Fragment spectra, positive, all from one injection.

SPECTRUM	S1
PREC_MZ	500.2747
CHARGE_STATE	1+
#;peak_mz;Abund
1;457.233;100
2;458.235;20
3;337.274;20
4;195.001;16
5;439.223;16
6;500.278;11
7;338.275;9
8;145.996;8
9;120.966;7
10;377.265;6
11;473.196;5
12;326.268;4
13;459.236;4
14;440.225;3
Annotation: Likely formula C23H44NO7P ([M+Na]+, ion C23H44NNaO7P+). Likely class: Glycerophospholipids. Observed at 6.8 min.
Fragment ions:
- m/z 145.996 C2H6NNaO3P+
- m/z 195.001 C3H9NaO6P+
- m/z 337.274 C21H37O3+
- m/z 377.265 C21H38NaO4+
- m/z 439.223 C21H37NaO6P+
- m/z 457.233 C21H39NaO7P+
- m/z 500.278 precursor

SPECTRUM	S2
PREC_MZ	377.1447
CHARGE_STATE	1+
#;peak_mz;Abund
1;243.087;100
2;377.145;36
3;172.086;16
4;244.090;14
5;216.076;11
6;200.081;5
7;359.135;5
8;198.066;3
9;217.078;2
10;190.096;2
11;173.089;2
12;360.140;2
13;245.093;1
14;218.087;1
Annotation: C17H20N4O6, seen as [M+H]+. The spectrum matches Riboflavin, Cc1cc2nc3c(O)nc(=O)nc-3n(CC(O)C(O)C(O)CO)c2cc1C (MSI level 2). Observed at 3.3 min.
Fragment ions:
- m/z 172.086 C10H10N3+
- m/z 198.066 C11H8N3O+
- m/z 200.081 C11H10N3O+
- m/z 359.135 C17H19N4O5+
- m/z 377.145 precursor

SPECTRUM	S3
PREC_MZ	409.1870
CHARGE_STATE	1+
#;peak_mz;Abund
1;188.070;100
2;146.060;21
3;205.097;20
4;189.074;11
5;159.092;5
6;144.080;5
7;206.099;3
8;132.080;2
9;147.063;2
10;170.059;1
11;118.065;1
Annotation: Composition C22H25N4O4+; not identified further. Likely class: Indoles and derivatives. Observed at 0.9 min.
Fragment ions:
- m/z 144.080 C10H10N+
- m/z 146.060 C9H8NO+
- m/z 159.092 C10H11N2+
- m/z 188.070 C11H10NO2+
- m/z 205.097 C11H13N2O2+
Chance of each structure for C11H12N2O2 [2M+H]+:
- Tryptophan, NC(Cc1c[nH]c2ccccc12)C(=O)O, p=0.30
- none of these, p=0.70

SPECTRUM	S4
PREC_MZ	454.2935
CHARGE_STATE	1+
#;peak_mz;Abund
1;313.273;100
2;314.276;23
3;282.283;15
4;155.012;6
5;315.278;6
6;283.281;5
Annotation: Fragments are those of a lysophosphatidylethanolamine. Mass fits LPE 16:0, C21H44NO7P, as [M+H]+. Observed at 7.0 min.
Fragment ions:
- m/z 313.273 C19H37O3+

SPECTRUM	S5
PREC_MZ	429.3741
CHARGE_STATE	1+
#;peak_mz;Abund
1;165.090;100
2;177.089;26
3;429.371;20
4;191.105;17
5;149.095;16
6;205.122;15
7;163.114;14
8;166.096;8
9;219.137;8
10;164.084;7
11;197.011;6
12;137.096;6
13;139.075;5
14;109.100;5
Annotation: Composition C29H49O2+; not identified further. Likely class: Prenol lipids. Observed at 9.7 min.
Fragment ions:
- m/z 109.100 C8H13+
- m/z 137.096 C9H13O+
- m/z 139.075 C8H11O2+
- m/z 149.095 C10H13O+
- m/z 165.090 C10H13O2+
- m/z 177.089 C11H13O2+
- m/z 191.105 C12H15O2+
- m/z 205.122 C13H17O2+
- m/z 219.137 C14H19O2+
- m/z 429.371 precursor
Chance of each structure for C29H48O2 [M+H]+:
- Cc1c(C)c2c(c(C)c1O)CCC(C)(C=CCC(C)CCCC(C)CCCC(C)C)O2, p=0.26
- none of these, p=0.74

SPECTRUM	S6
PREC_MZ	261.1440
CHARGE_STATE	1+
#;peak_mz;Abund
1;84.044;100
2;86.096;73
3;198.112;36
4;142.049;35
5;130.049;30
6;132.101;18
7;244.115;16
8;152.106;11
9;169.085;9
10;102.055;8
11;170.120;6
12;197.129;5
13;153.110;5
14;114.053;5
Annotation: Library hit: gamma-Glutamylleucine; C11H20N2O5; [M+H]+; CC(C)CC(N=C(O)CCC(N)C(=O)O)C(=O)O. A positional isomer or stereoisomer could give the same spectrum. Observed at 1.1 min.
Fragment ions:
- m/z 84.044 C4H6NO+
- m/z 86.096 C5H12N+
- m/z 114.053 C5H8NO2+
- m/z 130.049 C5H8NO3+
- m/z 132.101 C6H14NO2+
- m/z 142.049 C6H8NO3+
- m/z 152.106 C9H14NO+
- m/z 197.129 C10H17N2O2+
- m/z 198.112 C10H16NO3+
- m/z 244.115 C11H18NO5+

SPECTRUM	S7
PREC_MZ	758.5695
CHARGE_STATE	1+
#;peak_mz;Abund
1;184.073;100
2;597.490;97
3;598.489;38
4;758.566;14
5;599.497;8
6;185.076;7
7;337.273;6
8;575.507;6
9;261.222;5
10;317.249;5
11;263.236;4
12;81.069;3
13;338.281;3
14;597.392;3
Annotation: phosphatidylcholine; PC 34:2; C42H80NO8P; [M+H]+. Sum composition; the individual chains are not resolved. Observed at 9.1 min.
Fragment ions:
- m/z 184.073 C5H15NO4P+
- m/z 261.222 C18H29O+
- m/z 263.236 C18H31O+
- m/z 337.273 C21H37O3+
- m/z 597.490 C39H65O4+
- m/z 598.489 C35H69NO4P+
- m/z 758.566 precursor

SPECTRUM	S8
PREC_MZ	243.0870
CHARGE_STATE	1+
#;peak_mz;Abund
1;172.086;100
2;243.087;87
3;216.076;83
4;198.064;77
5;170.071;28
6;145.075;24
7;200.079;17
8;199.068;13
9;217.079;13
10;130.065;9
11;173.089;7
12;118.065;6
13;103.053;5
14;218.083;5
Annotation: C12H10N4O2, seen as [M+H]+. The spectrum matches lumichrome, n1c(O)nc2nc3cc(C)c(C)cc3nc2c1O (MSI level 2). Observed at 4.0 min.
Fragment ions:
- m/z 103.053 C8H7+
- m/z 118.065 C8H8N+
- m/z 130.065 C9H8N+
- m/z 145.075 C9H9N2+
- m/z 170.071 C10H8N3+
- m/z 172.086 C10H10N3+
- m/z 198.064 C11H8N3O+
- m/z 200.079 C11H10N3O+
- m/z 216.076 C11H10N3O2+
- m/z 243.087 precursor

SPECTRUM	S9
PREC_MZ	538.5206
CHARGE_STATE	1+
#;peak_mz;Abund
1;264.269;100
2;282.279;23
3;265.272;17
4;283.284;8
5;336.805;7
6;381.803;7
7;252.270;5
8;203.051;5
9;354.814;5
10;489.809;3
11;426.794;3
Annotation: Cer 18:1;O2/16:0, C34H67NO3, [M+H]+; ceramide by its class-specific fragments. Double-bond positions are not determined. Observed at 11.4 min.
Fragment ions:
- m/z 252.270 C17H34N+
- m/z 264.269 C18H34N+
- m/z 282.279 C18H36NO+

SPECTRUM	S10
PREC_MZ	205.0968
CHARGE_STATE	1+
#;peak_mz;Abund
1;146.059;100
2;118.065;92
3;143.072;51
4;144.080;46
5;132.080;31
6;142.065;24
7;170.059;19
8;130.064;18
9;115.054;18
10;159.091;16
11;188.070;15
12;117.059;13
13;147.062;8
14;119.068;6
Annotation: Neutral formula C11H12N2O2 ([M+H]+); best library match Tryptophan, SMILES NC(Cc1c[nH]c2ccccc12)C(=O)O. Observed at 0.9 min.
Fragment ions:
- m/z 115.054 C9H7+
- m/z 118.065 C8H8N+ (piece *c1c[nH]c2ccccc12)
- m/z 130.064 C9H8N+ indolylmethyl (quinolinium)
- m/z 132.080 C9H10N+ (piece *Cc1c[nH]c2ccccc12)
- m/z 142.065 C10H8N+
- m/z 144.080 C10H10N+
- m/z 146.059 C9H8NO+
- m/z 159.091 C10H11N2+ tryptophan immonium
- m/z 170.059 C11H8NO+
- m/z 188.070 C11H10NO2+

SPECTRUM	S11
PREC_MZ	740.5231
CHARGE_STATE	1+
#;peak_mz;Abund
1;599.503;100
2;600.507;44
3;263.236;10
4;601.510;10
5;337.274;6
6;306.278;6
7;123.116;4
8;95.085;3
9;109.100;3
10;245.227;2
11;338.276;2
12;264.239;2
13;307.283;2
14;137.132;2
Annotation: Lipid: PE 36:4 (C41H74NO8P, [M+H]+). Observed at 11.3 min.
Fragment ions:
- m/z 263.236 C18H31O+
- m/z 306.278 C20H36NO+
- m/z 337.274 C21H37O3+
- m/z 599.503 C39H67O4+

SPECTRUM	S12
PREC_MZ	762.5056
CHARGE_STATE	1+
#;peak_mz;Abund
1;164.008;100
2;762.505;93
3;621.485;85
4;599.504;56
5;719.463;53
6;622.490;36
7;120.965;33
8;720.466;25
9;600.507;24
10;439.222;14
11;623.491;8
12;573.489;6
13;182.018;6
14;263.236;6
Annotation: Likely formula C41H74NO8P ([M+Na]+, ion C41H74NNaO8P+). Likely class: Glycerophospholipids. Observed at 10.8 min.
Fragment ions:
- m/z 164.008 C2H8NNaO4P+
- m/z 182.018 C2H10NNaO5P+
- m/z 263.236 C18H31O+
- m/z 573.489 C37H65O4+
- m/z 599.504 C39H67O4+
- m/z 719.463 C39H69NaO8P+
- m/z 762.505 precursor

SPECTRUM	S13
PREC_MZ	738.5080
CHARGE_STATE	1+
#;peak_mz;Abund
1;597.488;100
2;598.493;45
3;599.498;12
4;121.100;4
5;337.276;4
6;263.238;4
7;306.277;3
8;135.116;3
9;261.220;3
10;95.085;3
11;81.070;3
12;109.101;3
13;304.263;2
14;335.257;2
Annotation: PE 36:5, C41H72NO8P, [M+H]+; phosphatidylethanolamine by its class-specific fragments. Observed at 10.1 min.
Fragment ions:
- m/z 121.100 C9H13+
- m/z 597.488 C39H65O4+

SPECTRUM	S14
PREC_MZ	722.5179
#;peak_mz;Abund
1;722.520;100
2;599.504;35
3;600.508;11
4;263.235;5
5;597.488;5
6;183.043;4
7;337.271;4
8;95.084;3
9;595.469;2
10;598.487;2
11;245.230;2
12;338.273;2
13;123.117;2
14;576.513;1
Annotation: No confident match or formula. Observed at 9.6 min.

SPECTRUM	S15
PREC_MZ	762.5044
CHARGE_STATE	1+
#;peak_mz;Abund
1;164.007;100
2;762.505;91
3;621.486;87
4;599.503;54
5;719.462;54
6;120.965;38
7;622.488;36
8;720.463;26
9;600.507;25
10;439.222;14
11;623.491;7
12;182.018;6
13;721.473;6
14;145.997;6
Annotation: Likely formula C41H74NO8P ([M+Na]+, ion C41H74NNaO8P+). Likely class: Glycerophospholipids. Observed at 11.3 min.
Fragment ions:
- m/z 145.997 C2H6NNaO3P+
- m/z 164.007 C2H8NNaO4P+
- m/z 182.018 C2H10NNaO5P+
- m/z 719.462 C39H69NaO8P+

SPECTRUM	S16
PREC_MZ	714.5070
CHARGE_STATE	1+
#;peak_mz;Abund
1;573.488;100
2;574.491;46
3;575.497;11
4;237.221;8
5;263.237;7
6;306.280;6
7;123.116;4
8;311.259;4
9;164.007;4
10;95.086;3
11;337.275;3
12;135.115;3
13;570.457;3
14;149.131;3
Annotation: phosphatidylethanolamine; PE 34:3; C39H72NO8P; [M+H]+. Observed at 10.6 min.
Fragment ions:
- m/z 237.221 C16H29O+
- m/z 263.237 C18H31O+
- m/z 306.280 C20H36NO+
- m/z 573.488 C37H65O4+

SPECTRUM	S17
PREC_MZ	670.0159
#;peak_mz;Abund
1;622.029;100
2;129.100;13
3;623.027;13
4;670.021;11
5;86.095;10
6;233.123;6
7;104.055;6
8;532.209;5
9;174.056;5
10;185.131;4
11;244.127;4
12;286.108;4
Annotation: Unknown. Observed at 4.4 min.

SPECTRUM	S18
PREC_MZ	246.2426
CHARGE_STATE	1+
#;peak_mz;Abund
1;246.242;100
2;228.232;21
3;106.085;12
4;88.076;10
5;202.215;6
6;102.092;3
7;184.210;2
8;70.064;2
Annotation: Composition C14H32NO2+; not identified further. Observed at 5.0 min.
Fragment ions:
- m/z 202.215 C12H28NO+
- m/z 228.232 C14H30NO+
- m/z 246.242 precursor

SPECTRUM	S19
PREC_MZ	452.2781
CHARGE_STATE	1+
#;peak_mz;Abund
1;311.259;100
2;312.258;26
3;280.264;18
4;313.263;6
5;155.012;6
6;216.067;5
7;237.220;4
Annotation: Fragments are those of a lysophosphatidylethanolamine. Mass fits LPE 16:1, C21H42NO7P, as [M+H]+. Observed at 6.6 min.
Fragment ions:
- m/z 237.220 C16H29O+
- m/z 280.264 C18H34NO+
- m/z 311.259 C19H35O3+

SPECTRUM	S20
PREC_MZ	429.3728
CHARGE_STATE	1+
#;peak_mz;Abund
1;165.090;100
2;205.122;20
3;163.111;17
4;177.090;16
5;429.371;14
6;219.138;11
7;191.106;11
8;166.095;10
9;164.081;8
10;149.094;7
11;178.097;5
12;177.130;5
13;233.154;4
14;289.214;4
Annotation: Composition C29H49O2+; not identified further. Observed at 10.3 min.
Fragment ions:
- m/z 149.094 C10H13O+
- m/z 163.111 C11H15O+
- m/z 165.090 C10H13O2+
- m/z 177.090 C11H13O2+
- m/z 191.106 C12H15O2+
- m/z 205.122 C13H17O2+
- m/z 219.138 C14H19O2+
- m/z 233.154 C15H21O2+
- m/z 429.371 precursor
Chance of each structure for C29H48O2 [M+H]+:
- Cc1c(C)c2c(c(C)c1O)CCC(C)(C=CCC(C)CCCC(C)CCCC(C)C)O2, p=0.26
- none of these, p=0.74

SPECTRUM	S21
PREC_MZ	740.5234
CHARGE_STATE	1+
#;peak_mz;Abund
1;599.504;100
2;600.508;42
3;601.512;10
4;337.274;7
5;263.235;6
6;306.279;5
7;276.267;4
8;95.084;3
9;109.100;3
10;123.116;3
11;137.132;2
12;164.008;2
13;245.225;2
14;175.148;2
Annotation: [M+H]+ of PE 36:4, C41H74NO8P (rule-based lipid annotation). Observed at 10.7 min.
Fragment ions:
- m/z 263.235 C18H31O+
- m/z 306.279 C20H36NO+
- m/z 337.274 C21H37O3+
- m/z 599.504 C39H67O4+

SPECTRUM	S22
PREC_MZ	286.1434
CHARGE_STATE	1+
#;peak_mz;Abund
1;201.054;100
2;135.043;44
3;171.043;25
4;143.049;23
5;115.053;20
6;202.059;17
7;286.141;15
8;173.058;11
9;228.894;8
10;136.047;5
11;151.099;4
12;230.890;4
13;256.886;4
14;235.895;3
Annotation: Tentative: Piperine (C17H19NO3, [M+H]+), N1(C(=O)C=CC=Cc2ccc3c(c2)OCO3)CCCCC1, or a close isomer. Belongs to Alkaloids and derivatives. Observed at 10.6 min.
Fragment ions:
- m/z 115.053 C9H7+
- m/z 135.043 C8H7O2+
- m/z 143.049 C10H7O+
- m/z 171.043 C11H7O2+
- m/z 173.058 C11H9O2+
- m/z 201.054 C12H9O3+
- m/z 286.141 precursor

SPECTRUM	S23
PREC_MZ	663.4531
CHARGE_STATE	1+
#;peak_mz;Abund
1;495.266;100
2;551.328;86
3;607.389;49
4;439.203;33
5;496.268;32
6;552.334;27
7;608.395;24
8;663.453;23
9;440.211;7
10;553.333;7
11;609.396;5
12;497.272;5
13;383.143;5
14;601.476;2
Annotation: Neutral formula C42H63O4P ([M+H]+); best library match Tris(2,4-di-tert-butylphenyl)phosphate, SMILES CC(C)(C)c1ccc(OP(=O)(Oc2ccc(C(C)(C)C)cc2C(C)(C)C)Oc2ccc(C(C)(C)C)cc2C(C)(C)C)c(C(C)(C)C)c1. Observed at 11.8 min.
Fragment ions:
- m/z 439.203 C26H32O4P+
- m/z 495.266 C30H40O4P+
- m/z 551.328 C34H48O4P+
- m/z 607.389 C38H56O4P+
- m/z 663.453 precursor

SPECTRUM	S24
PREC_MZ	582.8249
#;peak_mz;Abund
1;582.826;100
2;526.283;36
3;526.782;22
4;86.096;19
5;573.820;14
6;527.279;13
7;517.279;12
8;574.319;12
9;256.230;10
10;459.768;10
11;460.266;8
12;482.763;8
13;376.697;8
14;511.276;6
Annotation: No annotation. Observed at 8.0 min.

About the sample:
Source given for the study: food metagenome
Acquired on: maXis
Study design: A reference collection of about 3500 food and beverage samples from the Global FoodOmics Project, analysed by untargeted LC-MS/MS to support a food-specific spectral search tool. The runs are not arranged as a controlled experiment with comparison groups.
Extract: ethanol
Method: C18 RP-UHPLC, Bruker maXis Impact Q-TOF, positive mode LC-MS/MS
Material: food and beverage
Project: Global Foodomics dataset 3500
